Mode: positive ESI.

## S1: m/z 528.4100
over 33%: 89.0599 [C4H9O2+], 133.0861 [C6H13O3+]
8 to 33%: 57.0704 [C4H9+], 69.0703 [C5H9+], 71.0859 [C5H11+], 81.0702 [C6H9+], 83.0858 [C6H11+], 85.1014 [C6H13+], 93.0701 [C7H9+], 95.0856 [C7H11+], 97.1013 [C7H13+], 99.0441 [C5H7O2+], 109.1014 [C8H13+], 125.0963 [C8H13O+], 177.1126 [C8H17O4+]
up to 8%: 55.0548 [C4H7+], 59.0497 [C3H7O+], 67.0547 [C5H7+], 71.0495 [C4H7O+], 73.0653 [C4H9O+], 87.0443 [C4H7O2+], 107.0856 [C8H11+], 117.0913 [C6H13O2+], 119.0857 [C9H11+], 121.1012, 229.2163 [C14H29O2+], 339.2903, 447.3474
-> Likely formula C26H54O9 ([M+NH4]+, ion C26H58NO9+). Class: Organooxygen compounds. (p = 0.94). RT = 5.2 min.
Possible structures for C26H54O9 [M+NH4]+ (probability): CCCCCCCCCCOCCOCCOCCOCCOCCOCCOCCOCCO (46%) | CC(C)CCCCCCCOCCOCCOCCOCCOCCOCCOCCOCCO (5%) | other (49%)

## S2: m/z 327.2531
over 33%: 57.0704 [C4H9+], 67.0547 [C5H7+], 69.0703 [C5H9+], 71.0495 [C4H7O+], 71.0860 [C5H11+], 81.0701 [C6H9+], 83.0857 [C6H11+], 85.0650 [C5H9O+], 95.0857 [C7H11+], 97.1013 [C7H13+], 99.0806 [C6H11O+], 109.1013 [C8H13+], 111.1169 [C8H15+], 121.1013, 123.1169 [C9H15+], 131.0856, 133.1012 [C10H13+], 271.2267, 291.1956, 327.2534 [precursor]
8 to 33%: 55.0548 [C4H7+], 57.0341 [C3H5O+], 93.0700 [C7H9+], 107.0857 [C8H11+], 123.0806 [C8H11O+], 125.0961 [C8H13O+], 135.1171 [C10H15+], 217.1954 [C16H25+]
-> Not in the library, but it fragments like MG 18:1 offset by -30.0470 = -C2H6. Likely C19H34O4, observed as [M+H]+. The link is tentative. RT = 5.0 min

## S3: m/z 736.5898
over 33%: 227.2011 [C14H27O2+], 255.2321 [C16H31O2+]
8 to 33%: 199.1694 [C12H23O2+], 283.2631 [C18H35O2+]
up to 8%: 57.0704, 59.0497, 71.0859 [C5H11+], 81.0702, 85.0762, 85.1014, 89.0599, 93.0702, 95.0857 [C7H11+], 99.0442, 107.0857, 109.0651, 109.1012, 151.1124, 153.0915, 163.1124, 183.1018, 209.1177, 228.2040, 256.2348, 267.1589, 284.2665, 311.2940, 445.2943
-> Likely formula C40H78O10 ([M+NH4]+, ion C40H82NO10+). Class: Glycerolipids. (p = 0.94). RT = 6.9 min.
Possible structures for C40H78O10 [M+NH4]+ (probability): CCCCCCCCCCCCCC(=O)OCCOCCOCCOCCOCCOCCOCCOC(=O)CCCCCCCCCCC (in silico) (19%) | other (81%)

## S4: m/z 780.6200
over 33%: 227.2010 [C14H27O2+], 255.2321 [C16H31O2+]
8 to 33%: 59.0497 [C3H7O+], 87.0443 [C4H7O2+], 95.0856 [C7H11+], 199.1692 [C12H23O2+], 283.2631 [C18H35O2+]
up to 8%: 57.0341 [C3H5O+], 57.0704 [C4H9+], 69.0704, 71.0859 [C5H11+], 81.0701 [C6H9+], 83.0860, 85.1014 [C6H13+], 89.0598, 99.0443, 107.0858, 109.1014, 117.0912 [C6H13O2+], 121.1013, 123.0806 [C8H11O+], 133.1014, 149.0966, 151.1118, 183.1017 [C10H15O3+], 228.2042, 256.2344, 447.3477
-> Likely formula C42H82O11 ([M+NH4]+, ion C42H86NO11+). Class: Glycerolipids. (p = 0.93). RT = 6.8 min.
Possible structures for C42H82O11 [M+NH4]+ (probability): CCCCCCCCCCCCCC(=O)OCCOCCOCCOCCOCCOCCOCCOCCOC(=O)CCCCCCCCCCC (in silico) (21%) | other (79%)

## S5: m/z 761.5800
over 33%: 184.0737 [C5H15NO4P+]
8 to 33%: 185.0769, 351.2157 [C20H31O5+], 761.5779 [precursor]
up to 8%: 57.0704 [C4H9+], 59.0498 [C3H7O+], 69.0704, 71.0859, 81.0702 [C6H9+], 83.0858, 85.1014, 86.0965 [C5H12N+], 91.0573, 95.0856 [C7H11+], 109.1014, 121.1012, 124.9999, 145.1010, 211.0945, 299.0611, 300.0641, 349.1988, 353.2308, 365.1949, 395.3685 [C29H47+], 396.3702, 447.3477, 505.3483
-> Composition C41H82N2O8P+; not identified further. Class: Glycerophospholipids. (p = 0.97). RT = 7.5 min

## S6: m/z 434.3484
over 33%: 256.2637 [C16H34NO+], 434.3483 [precursor]
8 to 33%: 88.0759 [C4H10NO+], 300.2893 [C18H38NO2+], 372.3113 [C21H42NO4+]
up to 8%: 57.0705 [C4H9+], 70.0656 [C4H8N+], 71.0858, 73.0287 [C3H5O2+], 81.0700, 89.0599, 93.0699, 95.0857 [C7H11+], 99.0442 [C5H7O2+], 102.0916 [C5H12NO+], 107.0856, 109.1013, 125.0964 [C8H13O+], 132.1020 [C6H14NO2+], 146.1176 [C7H16NO2+], 155.1066, 189.1121, 227.1283, 257.2671, 301.2932, 328.2853 [C19H38NO3+], 399.2357, 416.3383 [C23H46NO5+]
-> Ion C23H48NO6+; neutral C23H47NO6, RDBE 1; structure open. RT = 4.6 min

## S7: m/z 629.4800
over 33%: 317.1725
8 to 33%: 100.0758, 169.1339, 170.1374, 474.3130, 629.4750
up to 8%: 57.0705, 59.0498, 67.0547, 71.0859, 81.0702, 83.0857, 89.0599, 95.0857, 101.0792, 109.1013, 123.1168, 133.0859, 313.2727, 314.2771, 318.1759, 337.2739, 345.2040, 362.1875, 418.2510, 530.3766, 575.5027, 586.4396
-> No confident match or formula. RT = 7.1 min

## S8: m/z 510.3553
over 33%: 57.0704 [C4H9+], 71.0859 [C5H11+], 81.0701 [C6H9+], 83.0858 [C6H11+], 89.0599, 95.0857 [C7H11+], 97.1013 [C7H13+], 104.1071 [C5H14NO+], 109.1014 [C8H13+], 133.0861, 184.0736 [C5H15NO4P+], 313.2733 [C19H37O3+]
8 to 33%: 57.0340 [C3H5O+], 67.0547 [C5H7+], 69.0703 [C5H9+], 85.1013 [C6H13+], 87.0442 [C4H7O2+], 93.0701 [C7H9+], 99.0807 [C6H11O+], 107.0856 [C8H11+], 111.1169 [C8H15+], 121.1013, 123.1168 [C9H15+], 125.0962 [C8H13O+], 133.1013 [C10H13+], 177.1123, 239.2370 [C16H31O+], 510.3539 [precursor]
-> Fragments are those of a lysophosphatidylcholine. Mass fits LPC 17:0, C25H52NO7P, as [M+H]+. RT = 5.3 min

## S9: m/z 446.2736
over 33%: 111.0442 [C6H7O2+], 215.1282 [C11H19O4+], 429.2490 [C22H37O8+]
8 to 33%: 69.0703 [C5H9+], 101.0599 [C5H9O2+], 129.0548 [C6H9O3+], 147.0654 [C6H11O4+]
up to 8%: 55.0548, 57.0704, 81.0701 [C6H9+], 83.0494 [C5H7O+], 93.0701, 95.0857 [C7H11+], 99.0806, 107.0856, 109.1013, 121.1014, 133.1016 [C10H13+], 151.1119, 179.1070 [C11H15O2+], 195.1383 [C12H19O2+], 197.1174 [C11H17O3+], 202.9622, 216.1311, 220.9730, 283.1897 [C16H27O4+], 301.2012 [C16H29O5+], 430.2526
-> Composition C22H40NO8+; not identified further. (p = 1.00). RT = 5.2 min

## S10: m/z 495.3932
over 33%: 89.0599 [C4H9O2+], 133.0861 [C6H13O3+]
8 to 33%: 177.1124 [C8H17O4+]
up to 8%: 57.0705 [C4H9+], 69.0703, 71.0859 [C5H11+], 73.0651, 81.0701, 83.0858, 85.1014 [C6H13+], 87.0443, 90.0631, 95.0857, 97.1013, 107.0705, 109.1013, 131.0706, 134.0894, 144.0773, 166.0903, 188.1032, 221.1387, 227.2014, 239.1490, 283.1750, 327.2015 [C14H31O8+], 447.3479
-> Likely formula C26H54O8 ([M+H]+, ion C26H55O8+). Class: Organooxygen compounds. (p = 0.97). RT = 5.4 min.
Possible structures for C26H54O8 [M+H]+ (probability): Dodecylheptaglycol, CCCCCCCCCCCCOCCOCCOCCOCCOCCOCCOCCO (45%) | CCCCCCCC(CCCC)OCCOCCOCCOCCOCCOCCOCCO (4%) | CCCCCCCCCCC(C)OCCOCCOCCOCCOCCOCCOCCO (in silico) (3%) | other (48%)

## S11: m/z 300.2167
over 33%: 195.1382 [C12H19O2+], 283.1904 [C16H27O4+]
8 to 33%: 109.1014 [C8H13+], 135.0806 [C9H11O+], 282.2792
up to 8%: 57.0704 [C4H9+], 67.0546, 69.0703, 81.0702, 83.0858, 87.0807, 95.0857 [C7H11+], 107.0857, 121.1011, 125.0963, 137.0963 [C9H13O+], 139.0755 [C8H11O2+], 149.1328 [C11H17+], 151.1485 [C11H19+], 167.1433 [C11H19O+], 175.1485, 191.1433, 193.1590 [C13H21O+], 196.1417, 209.1177, 237.1488 [C14H21O3+], 252.2689, 284.1938
-> Likely formula C16H26O4 ([M+NH4]+, ion C16H30NO4+). (p = 0.96). RT = 5.1 min

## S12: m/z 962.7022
over 33%: 89.0599 [C4H9O2+], 311.2941 [C20H39O2+]
8 to 33%: 57.0704 [C4H9+], 59.0497 [C3H7O+], 71.0859 [C5H11+], 87.0443 [C4H7O2+], 133.0861 [C6H13O3+]
up to 8%: 69.0703, 73.0288, 73.0652, 81.0701, 83.0858, 85.1014 [C6H13+], 87.0807, 95.0857, 97.1013, 103.0753, 111.1171, 115.1119, 117.0911, 131.0703, 131.1067, 173.1541, 177.1124, 312.2976, 355.3204, 447.3471
-> Likely formula C48H96O17 ([M+NH4]+, ion C48H100NO17+). (p = 0.91). RT = 5.9 min.
Possible structures for C48H96O17 [M+NH4]+ (probability): CCCCCCCCCCCCCCCCCC(=O)OCCOCCOCCOCCOCCOCCOCCOCCOCCOCCOCCOCCOCCOCCOCCO (in silico) (20%) | other (80%)

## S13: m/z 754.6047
over 33%: 367.3578 [C24H47O2+]
8 to 33%: 89.0599, 133.0860, 368.3610
up to 8%: 57.0704 [C4H9+], 59.0498, 71.0860 [C5H11+], 81.0701 [C6H9+], 83.0857, 85.1015, 87.0444 [C4H7O2+], 93.0700, 95.0857 [C7H11+], 97.1014, 99.0442, 107.0858, 109.0649, 109.1013, 111.0807, 121.1013, 123.0803, 125.0960, 135.1170, 149.0964, 167.1065, 177.1121, 227.1285, 411.3640
-> Likely formula C40H80O11 ([M+NH4]+, ion C40H84NO11+). (p = 0.91). RT = 6.7 min.
Possible structures for C40H80O11 [M+NH4]+ (probability): CCCCCCCCCCCCCCCCCCCCCC(=O)OCCOCCOCCOCCOCCOCCOCCOCCOCCO (in silico) (20%) | other (80%)

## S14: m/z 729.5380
over 33%: 89.0599 [C4H9O2+], 133.0861 [C6H13O3+]
8 to 33%: 57.0704 [C4H9+], 71.0859 [C5H11+], 85.1014 [C6H13+], 87.0443 [C4H7O2+], 177.1124 [C8H17O4+], 255.2320 [C16H31O2+]
up to 8%: 59.0497, 69.0703 [C5H9+], 73.0652 [C4H9O+], 81.0701, 83.0858 [C6H11+], 95.0856, 97.1014 [C7H13+], 99.1169, 103.0755, 107.0704, 109.1013, 111.1170, 117.0911 [C6H13O2+], 125.0962, 131.0704, 175.0965, 184.0736, 227.1281, 337.2739, 447.3473
-> Likely formula C37H76O13 ([M+H]+, ion C37H77O13+). Class: Organooxygen compounds. (p = 0.97). RT = 5.5 min.
Possible structures for C37H76O13 [M+H]+ (probability): CCCCCCCCCCCCCOCCOCCOCCOCCOCCOCCOCCOCCOCCOCCOCCOCCO (30%) | CC(C)CCCCCCCCCCOCCOCCOCCOCCOCCOCCOCCOCCOCCOCCOCCOCCO (4%) | other (66%)

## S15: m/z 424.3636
over 33%: 57.0705 [C4H9+], 71.0859 [C5H11+], 85.1014 [C6H13+], 89.0599, 133.0861
8 to 33%: 59.0497 [C3H7O+], 69.0703 [C5H9+], 81.0702 [C6H9+], 83.0858 [C6H11+], 97.1014 [C7H13+], 99.1170 [C7H15+], 103.0755 [C5H11O2+], 141.1640 [C10H21+], 239.1492 [C10H23O6+], 407.3375 [C22H47O6+]
up to 8%: 73.0288 [C3H5O2+], 87.0443 [C4H7O2+], 87.0807 [C5H11O+], 95.0857 [C7H11+], 97.0650 [C6H9O+], 109.1014 [C8H13+], 125.0599 [C7H9O2+], 131.1068 [C7H15O2+], 147.1018 [C7H15O3+], 177.1126, 191.1281 [C9H19O4+], 209.1385 [C9H21O5+], 243.2322
-> Likely formula C22H46O6 ([M+NH4]+, ion C22H50NO6+). Class: Organooxygen compounds. (p = 0.93). RT = 5.4 min

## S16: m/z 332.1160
over 33%: 57.0705 [C4H9+], 154.0169 [C6H5ClN3+], 276.0534 [C13H11ClN3O2+]
8 to 33%: 71.0859, 81.0702 [C6H9+], 95.0857, 109.1014, 123.0442 [C7H7O2+], 332.1163 [precursor]
up to 8%: 67.0547, 69.0703, 83.0858, 85.1014, 91.0543, 93.0701, 97.1014, 107.0856, 123.1169 [C9H15+], 133.1012, 151.1118 [C10H15O+], 161.0963, 179.1071 [C11H15O2+], 212.0710, 213.0788 [C10H14ClN2O+], 277.0567, 279.2310, 313.2737, 314.2773
-> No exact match. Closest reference: Bumetrizole, Cc1cc(-n2nc3ccc(Cl)cc3n2)c(O)c(C(C)(C)C)c1 ([M+H]+ 316.1211), shifted by +15.9949 (+O). Ion C17H19ClN3O2+, neutral C17H18ClN3O2. Treat the relationship as a lead only. RT = 5.1 min

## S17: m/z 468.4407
over 33%: 311.2941 [C20H39O2+], 368.3527 [C23H46NO2+], 468.4415 [precursor]
8 to 33%: 57.0704 [C4H9+], 62.0605 [C2H8NO+], 71.0860 [C5H11+], 73.0288 [C3H5O2+], 85.0650 [C5H9O+], 87.0443 [C4H7O2+], 89.0598, 102.0915 [C5H12NO+], 133.0858, 328.3216 [C20H42NO2+]
up to 8%: 69.0705, 81.0701 [C6H9+], 83.0859 [C6H11+], 84.0810 [C5H10N+], 85.1015 [C6H13+], 95.0857 [C7H11+], 97.1015, 109.1012, 115.0752, 123.1165 [C9H15+], 177.1122, 239.1495, 283.1761, 312.2960, 369.3575
-> Likely formula C29H57NO3 ([M+H]+, ion C29H58NO3+). (p = 0.94). RT = 7.1 min.
Possible structures for C29H57NO3 [M+H]+ (probability): CCCCCCCCCCCCCCCCCC(=O)OCCN1C(C)(C)CC(O)CC1(C)C (30%) | other (70%)

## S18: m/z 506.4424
over 33%: 89.0599, 133.0861, 311.2942
8 to 33%: 57.0705 [C4H9+], 59.0497 [C3H7O+], 69.0703 [C5H9+], 71.0860 [C5H11+], 81.0702 [C6H9+], 83.0858 [C6H11+], 85.1014 [C6H13+], 95.0857 [C7H11+], 97.1014 [C7H13+], 111.1170 [C8H15+], 177.1124, 239.1493 [C10H23O6+], 312.2976, 489.4156 [C28H57O6+]
up to 8%: 55.0548 [C4H7+], 67.0547, 87.0443 [C4H7O2+], 103.0754, 107.0704, 109.1014 [C8H13+], 123.1169, 125.1325, 151.0969 [C6H15O4+], 195.1230, 447.3481
-> Level 4: C28H56O6 | [M+NH4]+. RT = 6.0 min

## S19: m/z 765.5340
over 33%: 765.5345 [precursor]
8 to 33%: 89.0599 [C4H9O2+]
up to 8%: 57.0704 [C4H9+], 69.0703 [C5H9+], 71.0859 [C5H11+], 72.0891, 81.0701 [C6H9+], 83.0855 [C6H11+], 85.1015 [C6H13+], 87.0443 [C4H7O2+], 90.0633, 95.0857 [C7H11+], 121.1015, 133.0861 [C6H13O3+], 134.0898, 177.1123 [C8H17O4+], 184.0741 [C9H12O4+•], 283.2626 [C18H35O2+]
-> Likely formula C38H78O13 ([M+Na]+, ion C38H78NaO13+). Class: Organooxygen compounds. This ion alone may not settle the call. (p = 0.91). RT = 5.6 min

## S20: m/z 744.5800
over 33%: 57.0705 [C4H9+], 71.0859 [C5H11+], 85.1014 [C6H13+], 89.0599 [C4H9O2+], 133.0861 [C6H13O3+]
8 to 33%: 59.0497 [C3H7O+], 69.0703 [C5H9+], 73.0652 [C4H9O+], 83.0858 [C6H11+], 87.0442 [C4H7O2+], 97.1013 [C7H13+], 99.1170 [C7H15+], 111.1169 [C8H15+], 113.1326 [C8H17+], 117.0911 [C6H13O2+], 131.1068 [C7H15O2+], 177.1124 [C8H17O4+], 184.0735 [C9H12O4+•]
up to 8%: 87.0807 [C5H11O+], 103.0755 [C5H11O2+], 125.1327 [C9H17+], 127.1482 [C9H19+], 131.0705 [C6H11O3+], 161.1174 [C8H17O3+], 175.1332, 271.2631 [C17H35O2+], 315.2893 [C19H39O3+], 447.3476
-> Likely formula C38H78O12 ([M+NH4]+, ion C38H82NO12+). Class: Organooxygen compounds. (p = 0.96). RT = 5.7 min.
Possible structures for C38H78O12 [M+NH4]+ (probability): CCCCCCCCCCCCCCCCOCCOCCOCCOCCOCCOCCOCCOCCOCCOCCOCCO (44%) | other (56%)

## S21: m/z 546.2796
over 33%: 184.0736, 207.9985 [C3H8NNaO6P+]
8 to 33%: 86.0966 [C5H12N+], 120.9663, 339.2899 [C21H39O3+]
up to 8%: 55.0548, 57.0704, 60.0813, 67.0546, 69.0703, 71.0859, 81.0702, 83.0858, 93.0701, 95.0857, 97.1013, 104.1072, 107.0858, 109.1014, 110.0214 [C3H5NNaO2+], 121.1014, 125.0000, 125.0962, 189.1122, 213.1125, 227.1283, 281.2110, 511.3277
-> Composition C24H46NNaO9P+; not identified further. Class: Glycerophospholipids. This ion alone may not settle the call. (p = 0.96). RT = 5.1 min

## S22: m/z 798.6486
over 33%: 59.0497 [C3H7O+], 81.0701 [C6H9+], 95.0857 [C7H11+], 97.1014 [C7H13+], 109.1014 [C8H13+], 125.0963 [C8H13O+], 189.1127 [C9H17O4+], 227.1283 [C12H19O4+], 483.3690 [C28H51O6+], 507.3683
8 to 33%: 55.0548 [C4H7+], 57.0705 [C4H9+], 67.0547 [C5H7+], 69.0704 [C5H9+], 71.0860 [C5H11+], 83.0858 [C6H11+], 85.1014 [C6H13+], 87.0442 [C4H7O2+], 93.0702 [C7H9+], 107.0856 [C8H11+], 117.0911 [C6H13O2+], 121.1014, 123.1168 [C9H15+], 135.1169 [C10H15+], 184.0729 [C9H12O4+•], 245.2261 [C18H29+], 489.3582, 575.5037 [C37H67O4+]
-> Likely formula C46H84O9 ([M+NH4]+, ion C46H88NO9+). (p = 0.96). RT = 7.4 min

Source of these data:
Source: Homo sapiens
Instrument: Q Exactive
Extract: ethanol-water (9:1)
Material: vagina
Clinical group: healthy
Method: C18 positive ESI, Q Exactive
Dataset: Amerindians UrbanizationGradient
